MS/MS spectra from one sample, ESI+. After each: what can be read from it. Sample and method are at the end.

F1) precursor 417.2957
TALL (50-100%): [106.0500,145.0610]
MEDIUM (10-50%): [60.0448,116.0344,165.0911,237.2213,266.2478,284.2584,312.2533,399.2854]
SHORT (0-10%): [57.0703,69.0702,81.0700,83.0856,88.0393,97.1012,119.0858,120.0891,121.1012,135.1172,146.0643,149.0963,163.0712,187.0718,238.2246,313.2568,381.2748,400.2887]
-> C21H41N2O6+; most likely C21H40N2O6 as [M+H]+. No structure assigned. Likely class: Carboxylic acids and derivatives. Estimated probability 1.00. Retention time: 308 s.
Candidates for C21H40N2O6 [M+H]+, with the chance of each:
CCCCCCCCCCCCCC(O)CC(=O)NCC(=O)NC(CO)C(=O)O (in silico) (15%)
CC(C)CCCCCCCCCCC(O)CC(=O)NCC(=O)NC(CO)C(=O)O (in silico) (6%)
not listed (79%)
Peak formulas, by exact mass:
399.2854 = C21H39N2O5+ (H2O lost)
381.2748 = C21H37N2O4+ (2 H2O lost)
312.2533 = C18H34NO3+
284.2584 = C17H34NO2+
266.2478 = C17H32NO+
237.2213 = C16H29O+
165.0911 = C10H13O2+
163.0712 = C5H11N2O4+
149.0963 = C10H13O+
145.0610 = C5H9N2O3+
119.0858 = C9H11+
116.0344 = C4H6NO3+
106.0500 = C3H8NO3+
97.1012 = C7H13+
88.0393 = C3H6NO2+
83.0856 = C6H11+
81.0700 = C6H9+
69.0702 = C5H9+
60.0448 = C2H6NO+

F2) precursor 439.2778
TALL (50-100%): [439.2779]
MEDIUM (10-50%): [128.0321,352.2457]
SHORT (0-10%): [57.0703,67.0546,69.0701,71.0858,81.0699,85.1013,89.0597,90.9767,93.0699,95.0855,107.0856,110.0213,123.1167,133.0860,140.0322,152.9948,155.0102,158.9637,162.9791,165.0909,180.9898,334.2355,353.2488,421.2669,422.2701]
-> C21H40N2NaO6+; most likely C21H40N2O6 as [M+Na]+. No structure assigned. Likely class: Carboxylic acids and derivatives. Estimated probability 0.93. Retention time: 310 s.
Candidates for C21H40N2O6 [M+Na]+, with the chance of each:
CCCCCCCCCCCCCC(O)CC(=O)NCC(=O)NC(CO)C(=O)O (in silico) (7%)
CC(C)CCCCCCCCCCC(O)CC(=O)NCC(=O)NC(CO)C(=O)O (in silico) (5%)
not listed (88%)
Peak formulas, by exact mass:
439.2779 = precursor
421.2669 = C21H38N2NaO5+ (H2O lost)
352.2457 = C18H35NNaO4+ (C3H5NO2 lost)
334.2355 = C18H33NNaO3+
165.0909 = C10H13O2+
140.0322 = C4H7NNaO3+
128.0321 = C3H7NNaO3+
110.0213 = C3H5NNaO2+
95.0855 = C7H11+
93.0699 = C7H9+
57.0703 = C4H9+

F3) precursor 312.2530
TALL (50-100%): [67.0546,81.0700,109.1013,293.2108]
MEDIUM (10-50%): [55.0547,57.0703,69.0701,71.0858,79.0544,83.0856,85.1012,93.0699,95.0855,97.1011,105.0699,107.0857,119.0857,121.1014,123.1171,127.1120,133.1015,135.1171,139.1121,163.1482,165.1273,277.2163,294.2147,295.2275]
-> The ion is C18H34NO3+. Estimated probability 1.00. Co-elutes with F1, which gives this ion as a fragment: possibly formed in the source. Retention time: 311 s.
Peak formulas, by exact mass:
295.2275 = C18H31O3+ (NH3 lost)
277.2163 = C18H29O2+ (H2O + NH3 lost)
165.1273 = C11H17O+
163.1482 = C12H19+
139.1121 = C9H15O+
135.1171 = C10H15+
133.1015 = C10H13+
127.1120 = C8H15O+
123.1171 = C9H15+
121.1014 = C9H13+
119.0857 = C9H11+
109.1013 = C8H13+
107.0857 = C8H11+
105.0699 = C8H9+
97.1011 = C7H13+
95.0855 = C7H11+
93.0699 = C7H9+
85.1012 = C6H13+
83.0856 = C6H11+
81.0700 = C6H9+
79.0544 = C6H7+
71.0858 = C5H11+
69.0701 = C5H9+
67.0546 = C5H7+
57.0703 = C4H9+
55.0547 = C4H7+

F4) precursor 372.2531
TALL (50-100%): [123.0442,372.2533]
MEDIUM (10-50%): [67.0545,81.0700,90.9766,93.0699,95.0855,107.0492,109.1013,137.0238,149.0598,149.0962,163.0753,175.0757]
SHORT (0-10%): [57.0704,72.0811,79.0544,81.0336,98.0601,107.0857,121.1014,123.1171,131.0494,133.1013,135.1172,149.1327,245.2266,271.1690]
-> C23H34NO3+; most likely C23H33NO3 as [M+H]+. No structure assigned. Likely class: Phenols. Estimated probability 0.85. Retention time: 312 s.
Candidates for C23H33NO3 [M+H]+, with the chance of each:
O=C(C=CC=CCCCCCCCCc1ccc(O)c(O)c1)N1CCCC1 (in silico) (17%)
not listed (83%)
Peak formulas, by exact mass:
372.2533 = precursor
271.1690 = C18H23O2+
245.2266 = C18H29+
175.0757 = C11H11O2+
163.0753 = C10H11O2+
149.1327 = C11H17+
149.0962 = C10H13O+
149.0598 = C9H9O2+
137.0238 = C7H5O3+
135.1172 = C10H15+
133.1013 = C10H13+
131.0494 = C9H7O+
123.1171 = C9H15+
123.0442 = C7H7O2+
121.1014 = C9H13+
109.1013 = C8H13+
107.0857 = C8H11+
107.0492 = C7H7O+
98.0601 = C5H8NO+
95.0855 = C7H11+
93.0699 = C7H9+
81.0700 = C6H9+
81.0336 = C5H5O+
79.0544 = C6H7+
72.0811 = C4H10N+
67.0545 = C5H7+
57.0704 = C4H9+

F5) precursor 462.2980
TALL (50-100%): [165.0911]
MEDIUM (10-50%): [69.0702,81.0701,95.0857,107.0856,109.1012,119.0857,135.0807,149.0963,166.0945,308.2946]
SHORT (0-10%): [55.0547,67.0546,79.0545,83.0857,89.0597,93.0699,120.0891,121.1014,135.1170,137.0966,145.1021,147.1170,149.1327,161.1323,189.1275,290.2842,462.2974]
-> Ion formula probably C23H45NO6P+. This ion alone may not settle the call. Estimated probability 0.74. Retention time: 314 s.
Peak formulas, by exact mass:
462.2974 = precursor
308.2946 = C20H38NO+
290.2842 = C20H36N+
189.1275 = C13H17O+
165.0911 = C10H13O2+
161.1323 = C12H17+
149.1327 = C11H17+
149.0963 = C10H13O+
147.1170 = C11H15+
145.1021 = C11H13+
137.0966 = C9H13O+
135.1170 = C10H15+
135.0807 = C9H11O+
121.1014 = C9H13+
119.0857 = C9H11+
109.1012 = C8H13+
107.0856 = C8H11+
95.0857 = C7H11+
93.0699 = C7H9+
83.0857 = C6H11+
81.0701 = C6H9+
79.0545 = C6H7+
69.0702 = C5H9+
67.0546 = C5H7+
55.0547 = C4H7+

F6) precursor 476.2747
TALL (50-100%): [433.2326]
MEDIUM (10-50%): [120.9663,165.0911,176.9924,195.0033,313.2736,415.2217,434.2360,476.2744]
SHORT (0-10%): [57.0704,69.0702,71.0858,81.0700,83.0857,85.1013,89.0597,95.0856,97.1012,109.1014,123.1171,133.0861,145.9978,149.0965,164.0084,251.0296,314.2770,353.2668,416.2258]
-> Level 3: C21H44NO7P | [M+Na]+ | LPE 16:0 or isomer. (lysophosphatidylethanolamine). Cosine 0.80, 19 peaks. Retention time: 315 s.
Peak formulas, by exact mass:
476.2744 = precursor
433.2326 = C19H39NaO7P+ (C2H5N lost)
415.2217 = C19H37NaO6P+ (C2H7NO lost)
353.2668 = C19H38NaO4+
313.2736 = C19H37O3+
195.0033 = C3H9NaO6P+
176.9924 = C3H7NaO5P+
164.0084 = C2H8NNaO4P+
145.9978 = C2H6NNaO3P+
123.1171 = C9H15+
109.1014 = C8H13+
97.1012 = C7H13+
95.0856 = C7H11+
85.1013 = C6H13+
83.0857 = C6H11+
81.0700 = C6H9+
71.0858 = C5H11+
69.0702 = C5H9+
57.0704 = C4H9+

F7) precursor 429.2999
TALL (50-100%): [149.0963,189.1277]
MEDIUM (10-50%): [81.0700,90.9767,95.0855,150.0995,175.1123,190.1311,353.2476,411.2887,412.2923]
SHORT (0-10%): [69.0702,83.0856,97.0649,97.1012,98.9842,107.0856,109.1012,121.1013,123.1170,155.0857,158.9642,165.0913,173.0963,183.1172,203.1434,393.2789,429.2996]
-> The ion is C27H41O4+. Estimated probability 0.99. Retention time: 317 s.
Peak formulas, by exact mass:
429.2996 = precursor
411.2887 = C27H39O3+ (H2O lost)
393.2789 = C27H37O2+ (2 H2O lost)
353.2476 = C24H33O2+ (C3H8O2 lost)
203.1434 = C14H19O+
189.1277 = C13H17O+
183.1172 = C14H15+
175.1123 = C12H15O+
173.0963 = C12H13O+
165.0913 = C10H13O2+
155.0857 = C12H11+
149.0963 = C10H13O+
123.1170 = C9H15+
121.1013 = C9H13+
109.1012 = C8H13+
107.0856 = C8H11+
97.1012 = C7H13+
97.0649 = C6H9O+
95.0855 = C7H11+
83.0856 = C6H11+
81.0700 = C6H9+
69.0702 = C5H9+

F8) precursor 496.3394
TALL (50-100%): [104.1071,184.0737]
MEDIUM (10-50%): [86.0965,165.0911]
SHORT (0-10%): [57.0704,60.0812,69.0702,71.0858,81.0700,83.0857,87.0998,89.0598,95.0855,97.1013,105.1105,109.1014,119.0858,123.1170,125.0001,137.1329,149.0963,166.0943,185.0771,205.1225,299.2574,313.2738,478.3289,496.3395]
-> Fragments are those of a lysophosphatidylcholine. Mass fits LPC 16:0, C24H50NO7P, as [M+H]+. Branching and the place of the chain on the backbone are not determined. Retention time: 318 s.
Peak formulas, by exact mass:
496.3395 = precursor
184.0737 = C5H15NO4P+
165.0911 = C10H13O2+
125.0001 = C2H6O4P+
104.1071 = C5H14NO+
95.0855 = C7H11+
86.0965 = C5H12N+
60.0812 = C3H10N+

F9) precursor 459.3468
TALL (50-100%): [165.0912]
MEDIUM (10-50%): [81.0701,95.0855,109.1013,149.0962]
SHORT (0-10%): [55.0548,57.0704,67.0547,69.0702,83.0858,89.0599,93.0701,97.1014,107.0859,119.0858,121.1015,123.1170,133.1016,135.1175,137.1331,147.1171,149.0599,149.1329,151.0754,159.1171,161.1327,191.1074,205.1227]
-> The ion is C29H47O4+. Likely class: Prenol lipids. Estimated probability 1.00. Retention time: 319 s.
Peak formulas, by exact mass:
205.1227 = C13H17O2+
165.0912 = C10H13O2+
161.1327 = C12H17+
151.0754 = C9H11O2+
149.0962 = C10H13O+
137.1331 = C10H17+
135.1175 = C10H15+
123.1170 = C9H15+
121.1015 = C9H13+
119.0858 = C9H11+
109.1013 = C8H13+
107.0859 = C8H11+
95.0855 = C7H11+
93.0701 = C7H9+
81.0701 = C6H9+
69.0702 = C5H9+

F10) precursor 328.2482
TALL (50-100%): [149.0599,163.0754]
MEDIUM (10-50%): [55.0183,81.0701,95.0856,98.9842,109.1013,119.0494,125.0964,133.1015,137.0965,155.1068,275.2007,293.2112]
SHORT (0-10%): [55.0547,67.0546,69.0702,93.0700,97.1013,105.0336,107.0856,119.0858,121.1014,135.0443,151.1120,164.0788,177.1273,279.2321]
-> The ion is C18H34NO4+. Estimated probability 1.00. Retention time: 319 s.
Peak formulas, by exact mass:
293.2112 = C18H29O3+ (H2O + NH3 lost)
275.2007 = C18H27O2+ (2 H2O + NH3 lost)
177.1273 = C12H17O+
163.0754 = C10H11O2+
155.1068 = C9H15O2+
151.1120 = C10H15O+
149.0599 = C9H9O2+
137.0965 = C9H13O+
135.0443 = C8H7O2+
133.1015 = C10H13+
125.0964 = C8H13O+
121.1014 = C9H13+
119.0858 = C9H11+
119.0494 = C8H7O+
109.1013 = C8H13+
107.0856 = C8H11+
105.0336 = C7H5O+
97.1013 = C7H13+
95.0856 = C7H11+
93.0700 = C7H9+
81.0701 = C6H9+
69.0702 = C5H9+
67.0546 = C5H7+
55.0547 = C4H7+
55.0183 = C3H3O+

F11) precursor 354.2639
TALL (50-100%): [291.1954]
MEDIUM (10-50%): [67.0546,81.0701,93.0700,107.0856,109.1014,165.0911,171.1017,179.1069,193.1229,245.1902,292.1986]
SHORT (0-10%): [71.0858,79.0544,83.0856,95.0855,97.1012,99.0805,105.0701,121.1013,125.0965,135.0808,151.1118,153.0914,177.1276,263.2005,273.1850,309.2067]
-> C20H36NO4+; most likely C20H32O4 as [M+NH4]+. No structure assigned. Estimated probability 0.95. Retention time: 321 s.
Candidates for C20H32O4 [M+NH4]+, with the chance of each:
CCCCCc1ccc(C(=O)CCCCCCCC(=O)OCC)o1 (in silico) (11%)
not listed (89%)
Peak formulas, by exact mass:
309.2067 = C18H29O4+ (C2H7N lost)
291.1954 = C18H27O3+ (C2H9NO lost)
273.1850 = C18H25O2+ (C2H11NO2 lost)
263.2005 = C17H27O2+ (C3H9NO2 lost)
245.1902 = C17H25O+
193.1229 = C12H17O2+
179.1069 = C11H15O2+
177.1276 = C12H17O+
171.1017 = C9H15O3+
165.0911 = C10H13O2+
153.0914 = C9H13O2+
151.1118 = C10H15O+
135.0808 = C9H11O+
125.0965 = C8H13O+
121.1013 = C9H13+
109.1014 = C8H13+
107.0856 = C8H11+
105.0701 = C8H9+
99.0805 = C6H11O+
97.1012 = C7H13+
95.0855 = C7H11+
93.0700 = C7H9+
83.0856 = C6H11+
81.0701 = C6H9+
79.0544 = C6H7+
71.0858 = C5H11+
67.0546 = C5H7+

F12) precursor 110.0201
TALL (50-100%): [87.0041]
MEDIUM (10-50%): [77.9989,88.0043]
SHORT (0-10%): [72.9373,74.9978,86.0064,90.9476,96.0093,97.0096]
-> No annotation. Retention time: 322 s.

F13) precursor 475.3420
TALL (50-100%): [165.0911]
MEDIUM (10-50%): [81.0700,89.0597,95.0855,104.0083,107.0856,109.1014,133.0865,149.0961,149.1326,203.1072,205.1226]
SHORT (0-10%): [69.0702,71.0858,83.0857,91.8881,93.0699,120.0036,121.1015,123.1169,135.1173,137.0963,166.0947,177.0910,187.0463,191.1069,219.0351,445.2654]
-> The ion is C29H47O5+. This ion alone may not settle the call. Estimated probability 0.95. Retention time: 324 s.
Peak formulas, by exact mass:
205.1226 = C13H17O2+
203.1072 = C13H15O2+
191.1069 = C12H15O2+
177.0910 = C11H13O2+
165.0911 = C10H13O2+
149.1326 = C11H17+
149.0961 = C10H13O+
137.0963 = C9H13O+
135.1173 = C10H15+
123.1169 = C9H15+
121.1015 = C9H13+
109.1014 = C8H13+
107.0856 = C8H11+
95.0855 = C7H11+
93.0699 = C7H9+
83.0857 = C6H11+
81.0700 = C6H9+
71.0858 = C5H11+
69.0702 = C5H9+

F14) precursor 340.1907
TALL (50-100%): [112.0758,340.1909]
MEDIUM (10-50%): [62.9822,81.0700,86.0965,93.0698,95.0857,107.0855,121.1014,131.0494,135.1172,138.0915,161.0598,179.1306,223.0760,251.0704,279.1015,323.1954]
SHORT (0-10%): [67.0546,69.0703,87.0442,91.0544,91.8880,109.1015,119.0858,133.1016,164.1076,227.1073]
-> The ion is C21H26NO3+. Estimated probability 0.99. Retention time: 325 s.
Peak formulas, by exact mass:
340.1909 = precursor
227.1073 = C15H15O2+
223.0760 = C15H11O2+
179.1306 = C11H17NO+•
164.1076 = C10H14NO+
161.0598 = C10H9O2+
138.0915 = C8H12NO+
135.1172 = C10H15+
133.1016 = C10H13+
131.0494 = C9H7O+
121.1014 = C9H13+
119.0858 = C9H11+
112.0758 = C6H10NO+
109.1015 = C8H13+
107.0855 = C8H11+
95.0857 = C7H11+
93.0698 = C7H9+
91.0544 = C7H7+
87.0442 = C4H7O2+
86.0965 = C5H12N+
81.0700 = C6H9+
69.0703 = C5H9+
67.0546 = C5H7+

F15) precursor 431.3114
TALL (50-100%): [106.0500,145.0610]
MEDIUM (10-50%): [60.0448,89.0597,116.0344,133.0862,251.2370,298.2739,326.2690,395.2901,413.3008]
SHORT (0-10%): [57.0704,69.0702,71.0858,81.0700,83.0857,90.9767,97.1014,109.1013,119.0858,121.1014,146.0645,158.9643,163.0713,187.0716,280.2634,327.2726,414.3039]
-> C22H43N2O6+; most likely C22H42N2O6 as [M+H]+. No structure assigned. Likely class: Carboxylic acids and derivatives. Estimated probability 0.97. Retention time: 328 s.
Candidates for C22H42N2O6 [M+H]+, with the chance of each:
N-3-hydroxy-13-methyl-hexadecanoyl glycyl-serine, CC(C)CCCCCCCCCCCC(O)CC(=O)NCC(=O)NC(CO)C(=O)O (30%)
CCCCCCCCCCCCCCC(O)CC(=O)NCC(=O)NC(CO)C(=O)O (in silico) (3%)
CCCC(C)CCCCCCCCCC(O)CC(=O)NCC(=O)NC(CO)C(=O)O (3%)
not listed (64%)
Peak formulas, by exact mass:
413.3008 = C22H41N2O5+ (H2O lost)
395.2901 = C22H39N2O4+ (2 H2O lost)
326.2690 = C19H36NO3+
298.2739 = C18H36NO2+
280.2634 = C18H34NO+
251.2370 = C17H31O+
187.0716 = C7H11N2O4+
163.0713 = C5H11N2O4+
145.0610 = C5H9N2O3+
121.1014 = C9H13+
119.0858 = C9H11+
116.0344 = C4H6NO3+
109.1013 = C8H13+
106.0500 = C3H8NO3+
97.1014 = C7H13+
83.0857 = C6H11+
81.0700 = C6H9+
71.0858 = C5H11+
69.0702 = C5H9+
60.0448 = C2H6NO+
57.0704 = C4H9+

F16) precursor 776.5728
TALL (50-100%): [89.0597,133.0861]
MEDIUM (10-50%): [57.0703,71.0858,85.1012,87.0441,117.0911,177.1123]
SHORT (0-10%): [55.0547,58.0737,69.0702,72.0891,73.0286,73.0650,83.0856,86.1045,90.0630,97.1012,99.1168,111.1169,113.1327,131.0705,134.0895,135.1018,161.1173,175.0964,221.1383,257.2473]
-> C38H82NO14+; most likely C38H78O14 as [M+NH4]+. No structure assigned. Estimated probability 0.93. Retention time: 333 s.
Candidates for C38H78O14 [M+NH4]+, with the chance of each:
CCCCCCCCCCCCOCCOCCOCCOCCOCCOCCOCCOCCOCCOCCOCCOCCOCCO (47%)
not listed (53%)
Peak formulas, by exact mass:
177.1123 = C8H17O4+
133.0861 = C6H13O3+
117.0911 = C6H13O2+
111.1169 = C8H15+
97.1012 = C7H13+
89.0597 = C4H9O2+
87.0441 = C4H7O2+
85.1012 = C6H13+
73.0650 = C4H9O+
71.0858 = C5H11+
69.0702 = C5H9+
57.0703 = C4H9+

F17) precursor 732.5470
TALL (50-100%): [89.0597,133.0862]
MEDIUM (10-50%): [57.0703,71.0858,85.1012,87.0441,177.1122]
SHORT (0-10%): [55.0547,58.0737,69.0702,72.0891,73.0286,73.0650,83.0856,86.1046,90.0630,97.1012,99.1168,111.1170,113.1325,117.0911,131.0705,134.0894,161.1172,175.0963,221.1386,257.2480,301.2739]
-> C36H78NO13+; most likely C36H74O13 as [M+NH4]+. No structure assigned. Likely class: Organooxygen compounds. Estimated probability 0.92. Retention time: 334 s.
Candidates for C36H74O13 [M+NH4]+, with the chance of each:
CCCCCCCCCCCCOCCOCCOCCOCCOCCOCCOCCOCCOCCOCCOCCOCCO (46%)
not listed (54%)
Peak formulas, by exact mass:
177.1122 = C8H17O4+
133.0862 = C6H13O3+
117.0911 = C6H13O2+
111.1170 = C8H15+
97.1012 = C7H13+
89.0597 = C4H9O2+
87.0441 = C4H7O2+
85.1012 = C6H13+
73.0650 = C4H9O+
71.0858 = C5H11+
69.0702 = C5H9+
57.0703 = C4H9+

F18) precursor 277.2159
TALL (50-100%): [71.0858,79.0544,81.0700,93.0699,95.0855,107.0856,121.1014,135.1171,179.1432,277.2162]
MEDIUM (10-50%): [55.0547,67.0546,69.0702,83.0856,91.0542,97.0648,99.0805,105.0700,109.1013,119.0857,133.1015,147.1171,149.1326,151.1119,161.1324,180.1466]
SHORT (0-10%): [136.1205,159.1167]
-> The ion is C18H29O2+. Estimated probability 1.00. Retention time: 334 s.
Peak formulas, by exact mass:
277.2162 = precursor
179.1432 = C12H19O+ (C6H10O lost)
161.1324 = C12H17+
159.1167 = C12H15+
151.1119 = C10H15O+
149.1326 = C11H17+
147.1171 = C11H15+
135.1171 = C10H15+
133.1015 = C10H13+
121.1014 = C9H13+
119.0857 = C9H11+
109.1013 = C8H13+
107.0856 = C8H11+
105.0700 = C8H9+
99.0805 = C6H11O+
97.0648 = C6H9O+
95.0855 = C7H11+
93.0699 = C7H9+
91.0542 = C7H7+
83.0856 = C6H11+
81.0700 = C6H9+
79.0544 = C6H7+
71.0858 = C5H11+
69.0702 = C5H9+
67.0546 = C5H7+
55.0547 = C4H7+

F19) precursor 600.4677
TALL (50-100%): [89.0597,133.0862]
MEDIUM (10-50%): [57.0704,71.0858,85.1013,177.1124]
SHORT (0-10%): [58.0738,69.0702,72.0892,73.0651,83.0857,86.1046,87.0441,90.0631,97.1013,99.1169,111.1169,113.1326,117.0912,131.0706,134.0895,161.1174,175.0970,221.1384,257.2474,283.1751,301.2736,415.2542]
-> [M+NH4]+, C30H62O10, CCCCCCCCCCCCOCCOCCOCCOCCOCCOCCOCCOCCOCCO, Polidocanol [level 2] The spectrum does not place double bonds or branches. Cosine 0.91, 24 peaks. Retention time: 337 s.
Peak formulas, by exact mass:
415.2542 = C18H39O10+
301.2736 = C18H37O3+
283.1751 = C12H27O7+
257.2474 = C16H33O2+
221.1384 = C10H21O5+
177.1124 = C8H17O4+
175.0970 = C8H15O4+
161.1174 = C8H17O3+
133.0862 = C6H13O3+
131.0706 = C6H11O3+
117.0912 = C6H13O2+
113.1326 = C8H17+
111.1169 = C8H15+
99.1169 = C7H15+
97.1013 = C7H13+
89.0597 = C4H9O2+
87.0441 = C4H7O2+
85.1013 = C6H13+
83.0857 = C6H11+
73.0651 = C4H9O+
71.0858 = C5H11+
69.0702 = C5H9+
57.0704 = C4H9+

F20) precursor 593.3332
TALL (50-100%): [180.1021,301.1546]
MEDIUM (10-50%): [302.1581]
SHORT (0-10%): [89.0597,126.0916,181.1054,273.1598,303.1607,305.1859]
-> The ion is C33H45N4O6+. Likely class: Tetrapyrroles and derivatives. Estimated probability 1.00. Retention time: 340 s.
Peak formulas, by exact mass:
301.1546 = C17H21N2O3+
180.1021 = C10H14NO2+

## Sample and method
Sample origin: Homo sapiens
Mass spectrometer: Q Exactive
Study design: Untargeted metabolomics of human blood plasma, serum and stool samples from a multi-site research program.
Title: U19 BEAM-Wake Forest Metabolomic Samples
Tags: Serum, Plasma, Fecal
